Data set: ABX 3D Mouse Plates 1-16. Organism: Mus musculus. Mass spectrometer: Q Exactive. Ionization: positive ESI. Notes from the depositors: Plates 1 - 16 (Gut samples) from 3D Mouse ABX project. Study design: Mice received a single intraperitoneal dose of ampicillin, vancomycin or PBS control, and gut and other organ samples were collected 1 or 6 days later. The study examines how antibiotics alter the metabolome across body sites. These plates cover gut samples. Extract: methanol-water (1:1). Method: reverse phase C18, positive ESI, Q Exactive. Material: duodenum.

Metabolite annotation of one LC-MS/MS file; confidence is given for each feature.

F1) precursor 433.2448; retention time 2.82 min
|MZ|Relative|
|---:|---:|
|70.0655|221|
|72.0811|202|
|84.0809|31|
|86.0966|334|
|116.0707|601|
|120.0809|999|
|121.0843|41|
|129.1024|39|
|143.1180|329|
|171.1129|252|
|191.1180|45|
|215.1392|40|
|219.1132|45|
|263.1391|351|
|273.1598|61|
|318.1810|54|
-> C22H33N4O5+; most likely C22H32N4O5 as [M+H]+. No structure assigned. (p = 0.99).
Fragment ions: 318.1810 C17H24N3O3+ loss of C5H9NO2; 273.1598 C16H21N2O2+ loss of C6H12N2O3; 263.1391 C14H19N2O3+ loss of C8H14N2O2; 219.1132 C12H15N2O2+; 191.1180 C11H15N2O+; 171.1129 C8H15N2O2+; 143.1180 C7H15N2O+; 120.0809 C8H10N+; 116.0707 C5H10NO2+; 86.0966 C5H12N+; 72.0811 C4H10N+; 70.0655 C4H8N+
Chance of each structure for C22H32N4O5 [M+H]+: CC(N)C(=O)NC(C(=O)NC(Cc1ccccc1)C(=O)N1CCCC1C(=O)O)C(C)C (in silico): 0.14; none of these: 0.86

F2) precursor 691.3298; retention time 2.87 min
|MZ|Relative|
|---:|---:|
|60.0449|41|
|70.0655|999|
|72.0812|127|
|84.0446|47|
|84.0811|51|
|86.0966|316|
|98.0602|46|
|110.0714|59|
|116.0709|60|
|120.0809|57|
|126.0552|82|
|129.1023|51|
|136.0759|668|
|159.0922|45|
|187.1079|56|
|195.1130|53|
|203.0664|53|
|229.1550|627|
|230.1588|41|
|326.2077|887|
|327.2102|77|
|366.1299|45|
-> C32H47N6O11+; most likely C32H46N6O11 as [M+H]+. No structure assigned. Class: Polypeptides. (p = 0.93).
Fragment ions: 366.1299 C16H20N3O7+; 326.2077 C16H28N3O4+; 229.1550 C11H21N2O3+; 203.0664 C7H11N2O5+; 195.1130 C10H15N2O2+; 187.1079 C8H15N2O3+; 159.0922 C10H11N2+; 136.0759 C8H10NO+; 126.0552 C6H8NO2+; 120.0809 C8H10N+; 116.0709 C5H10NO2+; 110.0714 C5H8N3+; 98.0602 C5H8NO+; 86.0966 C5H12N+; 84.0811 C5H10N+; 84.0446 C4H6NO+; 72.0812 C4H10N+; 70.0655 C4H8N+; 60.0449 C2H6NO+

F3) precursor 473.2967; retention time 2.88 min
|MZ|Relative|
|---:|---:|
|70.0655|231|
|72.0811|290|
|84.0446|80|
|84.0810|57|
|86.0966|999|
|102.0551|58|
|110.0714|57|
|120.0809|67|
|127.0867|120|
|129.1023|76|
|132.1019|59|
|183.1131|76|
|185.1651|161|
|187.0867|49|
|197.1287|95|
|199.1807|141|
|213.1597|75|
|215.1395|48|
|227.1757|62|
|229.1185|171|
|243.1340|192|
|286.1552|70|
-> C22H41N4O7+; most likely C22H40N4O7 as [M+H]+. No structure assigned. (p = 0.97).
Fragment ions: 243.1340 C11H19N2O4+; 229.1185 C10H17N2O4+; 227.1757 C12H23N2O2+; 215.1395 C10H19N2O3+; 213.1597 C11H21N2O2+; 199.1807 C11H23N2O+; 197.1287 C10H17N2O2+; 187.0867 C11H11N2O+; 185.1651 C10H21N2O+; 183.1131 C9H15N2O2+; 132.1019 C6H14NO2+; 127.0867 C6H11N2O+; 120.0809 C8H10N+; 110.0714 C5H8N3+; 102.0551 C4H8NO2+; 86.0966 C5H12N+; 84.0810 C5H10N+; 84.0446 C4H6NO+; 72.0811 C4H10N+; 70.0655 C4H8N+

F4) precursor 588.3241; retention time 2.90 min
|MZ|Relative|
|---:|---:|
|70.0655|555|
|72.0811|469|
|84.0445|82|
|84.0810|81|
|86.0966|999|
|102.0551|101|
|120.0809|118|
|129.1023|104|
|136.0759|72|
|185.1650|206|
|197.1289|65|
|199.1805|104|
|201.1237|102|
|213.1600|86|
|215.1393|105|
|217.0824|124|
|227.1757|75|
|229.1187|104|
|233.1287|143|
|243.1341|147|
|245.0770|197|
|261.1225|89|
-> C26H46N5O10+; most likely C26H45N5O10 as [M+H]+. No structure assigned. (p = 0.93).
Fragment ions: 245.0770 C9H13N2O6+; 243.1341 C11H19N2O4+; 233.1287 C13H17N2O2+; 229.1187 C10H17N2O4+; 227.1757 C12H23N2O2+; 217.0824 C8H13N2O5+; 215.1393 C10H19N2O3+; 213.1600 C11H21N2O2+; 201.1237 C9H17N2O3+; 199.1805 C11H23N2O+; 197.1289 C10H17N2O2+; 185.1650 C10H21N2O+; 136.0759 C8H10NO+; 120.0809 C8H10N+; 102.0551 C4H8NO2+; 86.0966 C5H12N+; 84.0810 C5H10N+; 84.0445 C4H6NO+; 72.0811 C4H10N+; 70.0655 C4H8N+

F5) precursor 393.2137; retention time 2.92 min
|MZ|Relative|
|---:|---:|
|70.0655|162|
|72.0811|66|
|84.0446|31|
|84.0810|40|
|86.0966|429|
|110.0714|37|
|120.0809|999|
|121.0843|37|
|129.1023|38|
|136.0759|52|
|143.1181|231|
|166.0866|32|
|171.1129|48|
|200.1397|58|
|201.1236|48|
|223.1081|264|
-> C19H29N4O5+; most likely C19H28N4O5 as [M+H]+. No structure assigned. Class: Polypeptides. (p = 0.99).
Fragment ions: 223.1081 C11H15N2O3+ loss of C8H14N2O2; 201.1236 C9H17N2O3+ loss of C10H12N2O2; 200.1397 C9H18N3O2+ loss of C10H11NO3; 171.1129 C8H15N2O2+; 143.1181 C7H15N2O+; 136.0759 C8H10NO+; 120.0809 C8H10N+; 86.0966 C5H12N+; 84.0810 C5H10N+; 72.0811 C4H10N+; 70.0655 C4H8N+

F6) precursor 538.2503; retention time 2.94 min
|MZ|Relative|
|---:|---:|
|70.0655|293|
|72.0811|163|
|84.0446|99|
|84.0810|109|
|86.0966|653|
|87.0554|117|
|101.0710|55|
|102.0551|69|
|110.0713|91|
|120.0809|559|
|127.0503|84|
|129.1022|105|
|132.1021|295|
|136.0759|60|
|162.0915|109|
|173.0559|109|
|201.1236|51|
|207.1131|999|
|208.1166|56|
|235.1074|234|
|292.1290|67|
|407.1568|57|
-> C24H36N5O9+; most likely C24H35N5O9 as [M+H]+. No structure assigned. Class: Polypeptides. (p = 0.99).
Fragment ions: 407.1568 C18H23N4O7+ loss of C6H13NO2; 292.1290 C14H18N3O4+; 235.1074 C12H15N2O3+; 207.1131 C11H15N2O2+; 201.1236 C9H17N2O3+; 173.0559 C6H9N2O4+; 162.0915 C10H12NO+; 136.0759 C8H10NO+; 132.1021 C6H14NO2+; 127.0503 C5H7N2O2+; 120.0809 C8H10N+; 110.0713 C5H8N3+; 102.0551 C4H8NO2+; 101.0710 C4H9N2O+; 87.0554 C3H7N2O+; 86.0966 C5H12N+; 84.0810 C5H10N+; 84.0446 C4H6NO+; 72.0811 C4H10N+; 70.0655 C4H8N+
Chance of each structure for C24H35N5O9 [M+H]+: CC(C)CC(NC(=O)C(CC(=O)O)NC(=O)CNC(=O)C(Cc1ccccc1)NC(=O)C(N)CO)C(=O)O (in silico): 0.10; CCC(C)C(NC(=O)C(CC(=O)O)NC(=O)CNC(=O)C(Cc1ccccc1)NC(=O)C(N)CO)C(=O)O (in silico): 0.03; none of these: 0.87

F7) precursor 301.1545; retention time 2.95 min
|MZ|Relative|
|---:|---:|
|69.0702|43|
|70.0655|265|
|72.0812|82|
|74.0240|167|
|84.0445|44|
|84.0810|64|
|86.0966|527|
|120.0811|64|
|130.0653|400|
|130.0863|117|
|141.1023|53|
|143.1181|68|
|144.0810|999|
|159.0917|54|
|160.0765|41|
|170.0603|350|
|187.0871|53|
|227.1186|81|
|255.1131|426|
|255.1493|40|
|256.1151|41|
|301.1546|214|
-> Level 4: C17H20N2O3 | [M+H]+.
Fragment ions: 301.1546 precursor; 255.1493 C16H19N2O+ loss of CH2O2; 255.1131 C15H15N2O2+ loss of C2H6O; 227.1186 C14H15N2O+ loss of C3H6O2; 187.0871 C11H11N2O+ loss of C6H10O2; 170.0603 C11H8NO+ loss of C6H13NO2; 160.0765 C10H10NO+ loss of C7H11NO2; 159.0917 C10H11N2+ loss of C7H10O3; 144.0810 C10H10N+ loss of C7H11NO3; 143.1181 C7H15N2O+ loss of C10H6O2; 141.1023 C7H13N2O+ loss of C10H8O2; 130.0863 C6H12NO2+ loss of C11H9NO; 130.0653 C9H8N+ loss of C8H13NO3; 120.0811 C8H10N+ loss of C9H11NO3; 86.0966 C5H12N+; 84.0810 C5H10N+; 84.0445 C4H6NO+; 74.0240 C2H4NO2+; 72.0812 C4H10N+; 70.0655 C4H8N+; 69.0702 C5H9+

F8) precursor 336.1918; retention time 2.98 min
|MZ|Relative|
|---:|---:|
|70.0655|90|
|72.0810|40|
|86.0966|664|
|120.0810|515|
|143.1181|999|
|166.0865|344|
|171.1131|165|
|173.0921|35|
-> Level 3: related to the [M+H]+ ion of H-Leu-Phe-OH, CC(C)CC(N)C(=O)NC(Cc1ccccc1)C(=O)O, with +C2H3NO (+57.0215 Da). 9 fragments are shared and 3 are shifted. Likely C17H25N3O4, observed as [M+H]+. Treat the relationship as a lead only.
Fragment ions: 173.0921 C7H13N2O3+ loss of C10H13NO; 166.0865 C9H12NO2+ loss of C8H14N2O2; 143.1181 C7H15N2O+ loss of C10H11NO3; 120.0810 C8H10N+; 86.0966 C5H12N+; 72.0810 C4H10N+; 70.0655 C4H8N+

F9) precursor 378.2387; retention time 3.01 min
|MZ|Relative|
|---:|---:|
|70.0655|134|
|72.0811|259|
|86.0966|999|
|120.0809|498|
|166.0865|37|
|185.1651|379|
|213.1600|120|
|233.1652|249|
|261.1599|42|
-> C20H32N3O4+; most likely C20H31N3O4 as [M+H]+. No structure assigned. (p = 1.00).
Fragment ions: 261.1599 C15H21N2O2+ loss of C5H11NO2; 233.1652 C14H21N2O+ loss of C6H11NO3; 213.1600 C11H21N2O2+ loss of C9H11NO2; 185.1651 C10H21N2O+ loss of C10H11NO3; 120.0809 C8H10N+; 86.0966 C5H12N+; 72.0811 C4H10N+; 70.0655 C4H8N+
Chance of each structure for C20H31N3O4 [M+H]+: Ile-Phe-Val, CCC(C)C(N)C(=O)NC(Cc1ccccc1)C(=O)NC(C(=O)O)C(C)C: 0.23; Leu-Phe-Val, CC(C)CC(N)C(=O)NC(Cc1ccccc1)C(=O)NC(C(=O)O)C(C)C: 0.05; Leu-Val-Phe, CC(C)CC(N)C(=O)NC(C(=O)NC(Cc1ccccc1)C(=O)O)C(C)C: 0.04; none of these: 0.68

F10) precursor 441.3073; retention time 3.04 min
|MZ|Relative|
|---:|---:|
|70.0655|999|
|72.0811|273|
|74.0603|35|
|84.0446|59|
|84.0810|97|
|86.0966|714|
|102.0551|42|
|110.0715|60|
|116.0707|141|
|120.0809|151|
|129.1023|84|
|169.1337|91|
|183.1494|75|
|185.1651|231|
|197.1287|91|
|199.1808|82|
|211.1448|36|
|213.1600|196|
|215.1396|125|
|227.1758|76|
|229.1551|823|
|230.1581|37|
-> C22H41N4O5+; most likely C22H40N4O5 as [M+H]+. No structure assigned. Class: Polypeptides. (p = 0.98).
Fragment ions: 229.1551 C11H21N2O3+; 227.1758 C12H23N2O2+; 215.1396 C10H19N2O3+; 213.1600 C11H21N2O2+; 199.1808 C11H23N2O+; 197.1287 C10H17N2O2+; 185.1651 C10H21N2O+; 183.1494 C10H19N2O+; 169.1337 C9H17N2O+; 120.0809 C8H10N+; 116.0707 C5H10NO2+; 110.0715 C5H8N3+; 102.0551 C4H8NO2+; 86.0966 C5H12N+; 84.0810 C5H10N+; 84.0446 C4H6NO+; 72.0811 C4H10N+; 70.0655 C4H8N+

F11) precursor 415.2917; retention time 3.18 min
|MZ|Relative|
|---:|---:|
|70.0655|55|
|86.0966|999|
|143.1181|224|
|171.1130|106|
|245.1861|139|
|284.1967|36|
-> C20H39N4O5+; most likely C20H38N4O5 as [M+H]+. No structure assigned. (p = 0.99).
Fragment ions: 245.1861 C12H25N2O3+ loss of C8H14N2O2; 171.1130 C8H15N2O2+; 143.1181 C7H15N2O+; 86.0966 C5H12N+; 70.0655 C4H8N+

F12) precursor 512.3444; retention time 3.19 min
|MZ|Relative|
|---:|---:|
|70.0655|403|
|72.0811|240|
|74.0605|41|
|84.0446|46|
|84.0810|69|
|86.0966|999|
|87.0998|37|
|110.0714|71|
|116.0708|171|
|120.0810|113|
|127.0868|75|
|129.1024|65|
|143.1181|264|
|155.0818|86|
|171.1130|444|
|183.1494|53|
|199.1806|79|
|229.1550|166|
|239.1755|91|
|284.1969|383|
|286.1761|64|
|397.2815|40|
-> C25H46N5O6+; most likely C25H45N5O6 as [M+H]+. No structure assigned. (p = 0.99).
Fragment ions: 286.1761 C13H24N3O4+; 284.1969 C14H26N3O3+; 239.1755 C13H23N2O2+; 229.1550 C11H21N2O3+; 199.1806 C11H23N2O+; 183.1494 C10H19N2O+; 171.1130 C8H15N2O2+; 155.0818 C7H11N2O2+; 143.1181 C7H15N2O+; 127.0868 C6H11N2O+; 120.0810 C8H10N+; 116.0708 C5H10NO2+; 110.0714 C5H8N3+; 86.0966 C5H12N+; 84.0810 C5H10N+; 84.0446 C4H6NO+; 74.0605 C3H8NO+; 72.0811 C4H10N+; 70.0655 C4H8N+
